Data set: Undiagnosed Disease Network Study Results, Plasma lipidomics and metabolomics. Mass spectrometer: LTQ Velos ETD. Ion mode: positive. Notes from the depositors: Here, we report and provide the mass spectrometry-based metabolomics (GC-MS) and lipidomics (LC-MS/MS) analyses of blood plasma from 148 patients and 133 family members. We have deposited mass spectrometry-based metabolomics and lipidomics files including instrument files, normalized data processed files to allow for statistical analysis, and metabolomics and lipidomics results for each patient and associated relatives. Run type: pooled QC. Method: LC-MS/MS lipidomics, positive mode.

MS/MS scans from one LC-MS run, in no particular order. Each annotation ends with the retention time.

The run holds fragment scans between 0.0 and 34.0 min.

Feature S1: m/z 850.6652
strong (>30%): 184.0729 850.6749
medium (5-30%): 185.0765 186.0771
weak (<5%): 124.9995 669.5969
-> Level 3: PC O-42:5 | C50H92NO7P | [M+H]+. Retention 22.9 min.
Peak assignments: 184.0729 C5H15NO4P+; 850.6749 precursor

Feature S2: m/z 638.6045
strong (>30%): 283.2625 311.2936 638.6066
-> Ion formula C40H80NO4+; adduct and structure open. Retention 23.7 min.
Peak assignments: 283.2625 C18H35O2+; 311.2936 C20H39O2+; 638.6066 precursor

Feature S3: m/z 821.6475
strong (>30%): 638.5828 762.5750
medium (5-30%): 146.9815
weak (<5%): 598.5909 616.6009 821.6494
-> Likely formula C46H91N2O6P ([M+Na]+, ion C46H91N2NaO6P+). Class: Sphingolipids. Retention 23.0 min.
Peak assignments: 146.9815 C2H5NaO4P+; 762.5750 C43H82NNaO6P+ (C3H9N lost); 821.6494 precursor

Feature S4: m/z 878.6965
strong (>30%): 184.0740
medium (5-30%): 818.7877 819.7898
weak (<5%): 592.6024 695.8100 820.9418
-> ether phosphatidylcholine; PC O-44:5; C52H96NO7P; [M+H]+. Retention 24.0 min.

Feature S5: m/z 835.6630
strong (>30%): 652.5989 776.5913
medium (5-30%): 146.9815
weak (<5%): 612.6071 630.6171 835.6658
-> Lipid SM 42:2;O2 (C47H93N2O6P, [M+Na]+); chains and positions are not fixed. Retention 23.5 min.
Peak assignments: 146.9815 C2H5NaO4P+; 776.5913 C44H84NNaO6P+ (C3H9N lost); 835.6658 precursor

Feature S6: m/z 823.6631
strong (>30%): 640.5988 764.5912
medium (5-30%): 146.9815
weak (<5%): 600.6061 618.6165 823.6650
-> Likely formula C46H93N2O6P ([M+Na]+, ion C46H93N2NaO6P+). Retention 23.9 min.
Peak assignments: 146.9815 C2H5NaO4P+; 764.5912 C43H84NNaO6P+ (C3H9N lost); 823.6650 precursor

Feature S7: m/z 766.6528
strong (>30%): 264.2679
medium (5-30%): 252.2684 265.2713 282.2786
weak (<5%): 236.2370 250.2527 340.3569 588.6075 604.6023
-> Likely formula C46H89NO8 ([M+H-H2O]+, ion C46H88NO7+). Retention 23.6 min.
Peak assignments: 252.2684 C17H34N+; 264.2679 C18H34N+; 282.2786 C18H36NO+; 588.6075 C40H78NO+

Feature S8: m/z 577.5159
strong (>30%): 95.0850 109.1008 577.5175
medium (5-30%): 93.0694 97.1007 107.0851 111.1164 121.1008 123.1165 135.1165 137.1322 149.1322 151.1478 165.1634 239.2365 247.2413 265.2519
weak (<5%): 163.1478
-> Ion formula C37H69O4+; adduct and structure open. Class: Glycerolipids. Retention 23.3 min.
Peak assignments: 93.0694 C7H9+; 95.0850 C7H11+; 97.1007 C7H13+; 107.0851 C8H11+; 109.1008 C8H13+; 111.1164 C8H15+; 121.1008 C9H13+; 123.1165 C9H15+; 135.1165 C10H15+; 137.1322 C10H17+; 149.1322 C11H17+; 151.1478 C11H19+; 163.1478 C12H19+; 165.1634 C12H21+; 239.2365 C16H31O+; 247.2413 C18H31+; 265.2519 C18H33O+; 577.5175 precursor
